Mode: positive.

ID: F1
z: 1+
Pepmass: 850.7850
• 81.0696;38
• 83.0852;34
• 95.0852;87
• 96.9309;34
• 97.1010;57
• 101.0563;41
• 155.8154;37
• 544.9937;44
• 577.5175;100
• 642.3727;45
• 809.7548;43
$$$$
Ion formula C53H104NO6+; adduct and structure open. Likely class: Glycerolipids. Confidence 0.90. RT = 1866 s CE 30.

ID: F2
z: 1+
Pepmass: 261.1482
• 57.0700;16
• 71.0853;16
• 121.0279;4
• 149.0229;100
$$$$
Ion formula C16H21O3+; adduct and structure open. Likely class: Benzene and substituted derivatives. Confidence 1.00. RT = 1867 s CE 30.

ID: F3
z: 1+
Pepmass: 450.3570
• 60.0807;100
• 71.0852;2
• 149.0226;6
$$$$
Ion formula probably C27H48NO4+. Confidence 0.56. RT = 1870 s CE 30.

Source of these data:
Species: Mus musculus
Acquired on: Thermo Q Exactive Orbitrap
Genotype: wild type
Dose: 100 uM
Treatment: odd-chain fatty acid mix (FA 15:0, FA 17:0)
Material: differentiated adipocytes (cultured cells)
Time: 96 h
Strain: 3T3-L1
Study: Quantifying acyl-chain diversity in isobaric compound lipids containing monomethyl branched-chain fatty acids
